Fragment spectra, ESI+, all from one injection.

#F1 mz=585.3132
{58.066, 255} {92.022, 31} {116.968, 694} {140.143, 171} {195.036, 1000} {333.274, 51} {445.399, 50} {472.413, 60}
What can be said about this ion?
No confident match or formula. Observed at 441 s.

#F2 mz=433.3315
{57.071, 520}[C4H9+] {69.071, 292}[C5H9+] {71.086, 1000}[C5H11+] {83.086, 245}[C6H11+] {85.102, 674}[C6H13+] {89.060, 236} {92.022, 182} {97.102, 220}[C7H13+] {111.117, 242}[C8H15+] {149.023, 775}[C8H5O3+] {151.075, 552}[C9H11O2+] {167.070, 319}[C9H11O3+] {415.355, 156} {416.365, 146}
Best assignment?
Composition C27H45O4+; not identified further. (p = 0.96). Observed at 560 s.

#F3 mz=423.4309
{57.071, 79}[C4H9+] {58.066, 939}[C3H8N+] {71.086, 65}[C5H11+] {81.070, 78}[C6H9+] {84.081, 181}[C5H10N+] {86.097, 72}[C5H12N+] {89.060, 162} {92.023, 94} {95.086, 164}[C7H11+] {99.092, 988}[C5H11N2+] {123.117, 66}[C9H15+] {140.143, 253}[C9H18N+] {306.315, 171}[C21H40N+] {423.430, 1000}[C27H55N2O+ precursor]
Identity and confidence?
C27H55N2O+; most likely C27H54N2O as [M+H]+. No structure assigned. (p = 0.93). Observed at 386 s.
Possible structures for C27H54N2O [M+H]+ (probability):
N-(2,2,6,6-tetramethylpiperidin-4-yl)octadecanamide, CCCCCCCCCCCCCCCCCC(=O)NC1CC(C)(C)NC(C)(C)C1: 0.39
not listed: 0.61

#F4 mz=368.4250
{57.071, 112}[C4H9+] {69.071, 14}[C5H9+] {70.066, 56} {71.086, 109}[C5H11+] {81.070, 18} {83.086, 16}[C6H11+] {85.102, 75}[C6H13+] {93.070, 13} {95.086, 14} {156.138, 10} {322.342, 12} {326.378, 173}[C22H48N+] {327.381, 85} {368.425, 1000}[C25H54N+ precursor]
Best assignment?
Composition C25H54N+; not identified further. Class: Organonitrogen compounds. (p = 1.00). Observed at 534 s.

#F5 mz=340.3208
{57.071, 130}[C4H9+] {58.066, 200}[C3H8N+] {60.045, 535}[C2H6NO+] {69.070, 84}[C5H9+] {71.050, 167}[C4H7O+] {71.086, 161}[C5H11+] {81.070, 102}[C6H9+] {85.102, 51}[C6H13+] {92.024, 51} {95.086, 80}[C7H11+] {254.283, 51} {298.310, 336} {299.314, 116} {340.321, 1000}[C21H42NO2+ precursor]
Annotation?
Composition C21H42NO2+; not identified further. (p = 0.99). Observed at 433 s.

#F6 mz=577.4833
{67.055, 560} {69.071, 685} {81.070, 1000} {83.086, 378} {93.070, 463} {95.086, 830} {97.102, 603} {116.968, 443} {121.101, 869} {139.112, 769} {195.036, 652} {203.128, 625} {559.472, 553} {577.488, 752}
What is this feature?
Unknown. Observed at 409 s.

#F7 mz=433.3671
{57.071, 484}[C4H9+] {69.071, 228}[C5H9+] {71.086, 1000}[C5H11+] {83.086, 204}[C6H11+] {85.102, 631}[C6H13+] {89.060, 227} {97.101, 191}[C7H13+] {111.117, 182}[C8H15+] {149.023, 643} {151.075, 439}[C9H11O2+] {167.070, 264}[C9H11O3+] {239.000, 177} {416.363, 232} {433.369, 201}[C28H49O3+ precursor]
What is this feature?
Composition C28H49O3+; not identified further. Class: Prenol lipids. (p = 0.99). Observed at 562 s.
Possible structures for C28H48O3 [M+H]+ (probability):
beta-Tocopheryl quinone, CC1=CC(=O)C(C)=C(CCC(C)(O)CCCC(C)CCCC(C)CCCC(C)C)C1=O: 0.11
CC1=C(C)C2(O)OC(C)(CCCC(C)CCCC(C)CCCC(C)C)CCC2=CC1=O: 0.11
gamma-tocopherylquinone, CC1=C(C)C(=O)C(CCC(C)(O)CCCC(C)CCCC(C)CCCC(C)C)=CC1=O: 0.06
not listed: 0.72

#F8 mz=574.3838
{60.082, 59}[C3H10N+] {86.097, 204}[C5H12N+] {95.086, 30} {104.107, 1000}[C5H14NO+] {146.982, 205}[C2H5NaO4P+] {211.052, 72} {369.336, 120}[C23H45O3+] {417.219, 54} {473.280, 50} {515.311, 512}[C25H49NaO7P+] {516.315, 74} {529.346, 116} {574.383, 650}[C28H58NNaO7P+ precursor]
Identity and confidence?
C28H58NNaO7P+; most likely C28H58NO7P as [M+Na]+. No structure assigned. (p = 0.98). Observed at 382 s.

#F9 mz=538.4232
{60.082, 61}[C3H10N+] {81.070, 33} {86.097, 147}[C5H12N+] {95.086, 31} {104.107, 1000}[C5H14NO+] {116.968, 47} {125.000, 93}[C2H6O4P+] {184.073, 176}[C5H15NO4P+] {195.036, 69} {538.423, 400}[C28H61NO6P+ precursor]
Identity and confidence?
Composition C28H61NO6P+; not identified further. Class: Glycerophospholipids. (p = 1.00). Observed at 432 s.

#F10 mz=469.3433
{69.071, 37} {71.086, 58}[C5H11+] {81.071, 55}[C6H9+] {130.065, 64}[C9H8N+] {132.081, 53}[C9H10N+] {144.081, 37} {146.060, 249}[C9H8NO+] {159.092, 417}[C10H11N2+] {188.071, 1000}[C11H10NO2+] {189.074, 49} {205.097, 488}[C11H13N2O2+] {271.154, 38} {423.337, 76}[C28H43N2O+] {469.338, 198}
What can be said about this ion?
C29H45N2O3+; most likely C29H44N2O3 as [M+H]+. No structure assigned. Class: Carboxylic acids and derivatives. (p = 0.97). Observed at 314 s.

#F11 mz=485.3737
{130.065, 67}[C9H8N+] {132.081, 70}[C9H10N+] {144.081, 41}[C10H10N+] {146.060, 275}[C9H8NO+] {159.092, 417}[C10H11N2+] {170.061, 31}[C11H8NO+] {188.071, 1000}[C11H10NO2+] {189.074, 41} {205.097, 441}[C11H13N2O2+] {439.368, 46}[C29H47N2O+] {485.373, 115}[C30H49N2O3+ precursor]
Identity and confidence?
Level 2: C30H48N2O3 | [M+H]+ | CCCCCCCCCCCCCCCCCCC(=O)NC(Cc1c[nH]c2ccccc12)C(=O)O Chain, branch and double-bond positions are not determined. Observed at 431 s.

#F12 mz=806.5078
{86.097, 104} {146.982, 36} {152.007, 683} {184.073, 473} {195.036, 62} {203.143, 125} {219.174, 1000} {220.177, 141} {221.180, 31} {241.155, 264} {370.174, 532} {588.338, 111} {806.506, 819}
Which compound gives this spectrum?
Unassigned. Observed at 529 s.

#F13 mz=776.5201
{67.055, 59}[C5H7+] {69.071, 37} {79.055, 39} {81.070, 63}[C6H9+] {86.097, 358}[C5H12N+] {93.070, 42}[C7H9+] {95.086, 57}[C7H11+] {125.000, 99} {146.982, 450}[C2H5NaO4P+] {184.073, 1000} {571.472, 48} {593.453, 100} {717.446, 82} {776.511, 307}
What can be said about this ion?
Composition C42H76NNaO8P+; not identified further. Class: Glycerophospholipids. (p = 0.99). Observed at 607 s.

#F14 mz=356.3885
{55.055, 174}[C4H7+] {57.071, 342}[C4H9+] {69.071, 974}[C5H9+] {71.086, 428}[C5H11+] {72.081, 345}[C4H10N+] {83.086, 521}[C6H11+] {85.102, 214}[C6H13+] {97.102, 629}[C7H13+] {103.076, 169} {111.117, 329}[C8H15+] {118.086, 189} {267.268, 388} {338.378, 944} {356.388, 1000}[C23H50NO+ precursor]
Best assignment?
C23H50NO+; most likely C23H49NO as [M+H]+. No structure assigned. (p = 0.93). Observed at 338 s.

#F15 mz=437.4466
{58.066, 472}[C3H8N+] {81.070, 98}[C6H9+] {84.081, 1000}[C5H10N+] {123.117, 454}[C9H15+] {149.023, 78} {298.310, 87} {364.357, 65} {420.420, 53} {437.446, 993}[C28H57N2O+ precursor]
Which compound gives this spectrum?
C28H57N2O+; most likely C28H56N2O as [M+H]+. No structure assigned. (p = 0.98). Observed at 370 s.
Possible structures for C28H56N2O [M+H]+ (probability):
CCCCCCCCCCCCCCCCCCC(=O)NC1CC(C)(C)NC(C)(C)C1 (in silico): 0.19
not listed: 0.81

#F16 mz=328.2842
{57.071, 105}[C4H9+] {69.071, 31}[C5H9+] {71.086, 94}[C5H11+] {72.082, 69} {81.070, 63}[C6H9+] {85.102, 70}[C6H13+] {90.055, 1000}[C3H8NO2+] {92.020, 44} {95.086, 102}[C7H11+] {98.985, 140} {328.284, 57}[C19H38NO3+ precursor]
Which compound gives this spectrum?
Neutral formula C19H37NO3 ([M+H]+); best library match Ala-C16:0, SMILES CCCCCCCCCCCCCCCC(=O)NC(C)C(=O)O. Branching and double-bond position are not determined by this spectrum. Observed at 288 s.

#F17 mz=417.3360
{57.071, 180}[C4H9+] {69.070, 198}[C5H9+] {71.086, 213}[C5H11+] {81.070, 115}[C6H9+] {83.086, 51}[C6H11+] {85.102, 62}[C6H13+] {95.086, 48}[C7H11+] {137.059, 248}[C8H9O2+] {151.075, 262} {153.054, 1000}[C8H9O3+] {165.054, 70}[C9H9O3+] {179.070, 140}[C10H11O3+] {193.086, 239}[C11H13O3+] {417.330, 365}
Which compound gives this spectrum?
Composition C27H45O3+; not identified further. (p = 1.00). Observed at 568 s.

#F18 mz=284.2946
{57.071, 59}[C4H9+] {60.045, 177}[C2H6NO+] {71.086, 37}[C5H11+] {85.102, 11}[C6H13+] {89.060, 8} {91.871, 7} {92.021, 41} {116.968, 32} {206.046, 6} {223.051, 26} {224.055, 66} {284.295, 1000}[C18H38NO+ precursor]
What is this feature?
C18H38NO+; most likely C18H37NO as [M+H]+. No structure assigned. (p = 0.98). Observed at 415 s.
Possible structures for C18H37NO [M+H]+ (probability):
N-hexadecylacetamide, CCCCCCCCCCCCCCCCNC(C)=O: 0.24
not listed: 0.76

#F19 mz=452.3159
{67.055, 128}[C5H7+] {73.029, 89}[C3H5O2+] {81.070, 110}[C6H9+] {89.060, 150} {95.086, 109}[C7H11+] {105.070, 110}[C8H9+] {119.086, 109}[C9H11+] {120.081, 1000}[C8H10N+] {133.101, 106}[C10H13+] {166.086, 546}[C9H12NO2+] {184.073, 157} {203.179, 99}[C15H23+] {287.237, 116}[C20H31O+] {452.315, 196}[C29H42NO3+ precursor]
What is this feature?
C29H42NO3+; most likely C29H41NO3 as [M+H]+. No structure assigned. Class: Carboxylic acids and derivatives. (p = 0.96). Observed at 283 s.

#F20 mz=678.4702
{60.081, 36} {86.097, 164}[C5H12N+] {125.000, 80}[C2H6O4P+] {184.073, 1000}[C5H15NO4P+] {219.174, 43}[C15H23O+] {678.471, 175}[C35H69NO9P+ precursor]
Identity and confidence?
Composition C35H69NO9P+; not identified further. Class: Glycerophospholipids. (p = 0.98). Observed at 347 s.

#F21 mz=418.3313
{57.071, 75}[C4H9+] {71.086, 108}[C5H11+] {85.102, 45}[C6H13+] {120.081, 1000}[C8H10N+] {121.065, 41}[C8H9O+] {121.084, 39} {149.023, 81}[C8H5O3+] {180.102, 627}[C10H14NO2+] {418.327, 70}
Annotation?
C26H44NO3+; most likely C26H43NO3 as [M+H]+. No structure assigned. Class: Carboxylic acids and derivatives. (p = 0.99). Observed at 388 s.
Possible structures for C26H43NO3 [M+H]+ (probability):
methyl (2S)-2-(hexadecanoylamino)-3-phenylpropanoate, CCCCCCCCCCCCCCCC(=O)NC(Cc1ccccc1)C(=O)OC (in silico): 0.24
not listed: 0.76

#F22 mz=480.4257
{57.071, 190}[C4H9+] {71.086, 276}[C5H11+] {73.029, 93}[C3H5O2+] {81.071, 74}[C6H9+] {85.102, 98}[C6H13+] {89.060, 1000} {95.086, 79}[C7H11+] {109.102, 64}[C8H13+] {123.117, 71}[C9H15+] {133.086, 283} {239.149, 110}[C10H23O6+] {439.140, 265} {463.398, 661} {464.407, 60}
What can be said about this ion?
C26H58NO6+; most likely C26H54O6 as [M+NH4]+. No structure assigned. Class: Organooxygen compounds. (p = 0.94). Observed at 401 s.
Possible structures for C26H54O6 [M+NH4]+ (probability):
2-[2-[2-[2-(2-hexadecoxyethoxy)ethoxy]ethoxy]ethoxy]ethanol, CCCCCCCCCCCCCCCCOCCOCCOCCOCCOCCO: 0.48
not listed: 0.52

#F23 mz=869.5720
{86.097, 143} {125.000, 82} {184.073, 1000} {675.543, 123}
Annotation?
No annotation. Observed at 644 s.

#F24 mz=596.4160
{57.071, 55}[C4H9+] {69.070, 120}[C5H9+] {71.086, 111}[C5H11+] {81.070, 57}[C6H9+] {92.022, 116} {95.086, 61}[C7H11+] {97.102, 53}[C7H13+] {111.117, 108}[C8H15+] {116.968, 191} {137.060, 1000}[C8H9O2+] {141.018, 110}[C6H5O4+] {195.036, 275} {403.356, 545} {543.363, 69}
Which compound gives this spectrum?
C33H58NO8+; most likely C33H54O8 as [M+NH4]+. No structure assigned. (p = 0.93). Observed at 392 s.

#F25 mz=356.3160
{57.071, 239}[C4H9+] {59.050, 189}[C3H7O+] {69.070, 65}[C5H9+] {71.086, 220}[C5H11+] {76.040, 1000}[C2H6NO2+] {81.070, 157}[C6H9+] {83.086, 70}[C6H11+] {85.102, 93}[C6H13+] {89.060, 72} {95.086, 185}[C7H11+] {103.076, 525}[C5H11O2+] {104.079, 211} {109.101, 81}[C8H13+] {111.117, 55}[C8H15+]
Best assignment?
C21H42NO3+; most likely C21H41NO3 as [M+H]+. No structure assigned. Class: Carboxylic acids and derivatives. (p = 0.98). Observed at 389 s.

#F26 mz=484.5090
{57.071, 84}[C4H9+] {58.066, 69}[C3H8N+] {69.071, 65}[C5H9+] {71.086, 52}[C5H11+] {84.081, 47}[C5H10N+] {85.102, 45}[C6H13+] {98.097, 104}[C6H12N+] {109.102, 249}[C8H13+] {350.378, 47} {392.425, 252} {448.488, 109}[C31H62N+] {466.498, 690}[C31H64NO+] {467.502, 81} {484.509, 1000}[C31H66NO2+ precursor]
Identity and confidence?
C31H66NO2+; most likely C31H65NO2 as [M+H]+. No structure assigned. (p = 0.90). Observed at 519 s.

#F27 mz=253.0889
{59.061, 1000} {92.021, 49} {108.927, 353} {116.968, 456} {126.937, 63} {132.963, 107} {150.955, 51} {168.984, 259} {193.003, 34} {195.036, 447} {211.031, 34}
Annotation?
Unknown. Observed at 546 s.

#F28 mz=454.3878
{60.082, 110}[C3H10N+] {85.029, 1000}[C4H5O2+] {144.102, 39} {454.389, 602}[C27H52NO4+ precursor]
Annotation?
Composition C27H52NO4+; not identified further. Class: Fatty Acyls. (p = 1.00). Observed at 296 s.

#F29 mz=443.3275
{130.065, 78}[C9H8N+] {132.081, 64}[C9H10N+] {144.081, 51}[C10H10N+] {146.060, 276}[C9H8NO+] {159.091, 423}[C10H11N2+] {170.060, 39}[C11H8NO+] {188.071, 1000}[C11H10NO2+] {189.074, 37} {205.097, 508}[C11H13N2O2+] {397.321, 33} {443.326, 86}[C27H43N2O3+ precursor]
Best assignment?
Putatively C16:0 N-Acyl Tryptophan (C27H42N2O3, [M+H]+): CCCCCCCCCCCCCCCC(=O)NC(Cc1c[nH]c2ccccc12)C(=O)O Chain, branch and double-bond positions are not determined. Observed at 303 s.

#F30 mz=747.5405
{83.061, 37} {86.097, 615}[C5H12N+] {92.022, 111} {125.000, 37} {146.982, 469}[C2H5NaO4P+] {184.073, 235} {524.482, 82} {552.609, 95} {564.387, 39} {564.475, 995} {565.478, 185} {688.466, 393} {689.471, 84} {747.540, 1000}[C41H77N2NaO6P+ precursor]
Annotation?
C41H77N2NaO6P+; most likely C41H77N2O6P as [M+Na]+. No structure assigned. (p = 0.98). Observed at 607 s.

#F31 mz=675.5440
{60.081, 38} {86.097, 150}[C5H12N+] {125.000, 79}[C2H6O4P+] {184.073, 1000}[C5H15NO4P+] {438.503, 116} {439.507, 57} {675.540, 59}[C37H76N2O6P+ precursor]
Which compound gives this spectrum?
[M+H]+ of SM 32:1;O2, C37H75N2O6P (rule-based lipid annotation). Sum composition; the individual chains are not resolved. Observed at 632 s.

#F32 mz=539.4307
{55.055, 338}[C4H7+] {67.055, 529}[C5H7+] {69.071, 619}[C5H9+] {81.070, 733}[C6H9+] {83.086, 619}[C6H11+] {93.070, 380}[C7H9+] {95.086, 800}[C7H11+] {97.101, 553}[C7H13+] {101.060, 554}[C5H9O2+] {109.101, 369}[C8H13+] {111.044, 525}[C6H7O2+] {121.101, 405}[C9H13+] {503.409, 574} {521.420, 1000}[C32H57O5+]
Identity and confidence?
Best formula C32H58O6 as [M+H]+; not identified further. Observed at 355 s.

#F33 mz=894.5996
{86.097, 204}[C5H12N+] {125.000, 114}[C2H6O4P+] {184.073, 1000}[C5H15NO4P+] {894.600, 96}[C53H85NO8P+ precursor]
Best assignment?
Precursor ion composition C53H85NO8P+; no structure assigned. Observed at 602 s.

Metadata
Species: Homo sapiens
Instrument: Q-Exactive MS
Study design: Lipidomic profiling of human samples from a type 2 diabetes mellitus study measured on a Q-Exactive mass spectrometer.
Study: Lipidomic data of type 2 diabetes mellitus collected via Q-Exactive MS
Keywords: metabolomics
Accession: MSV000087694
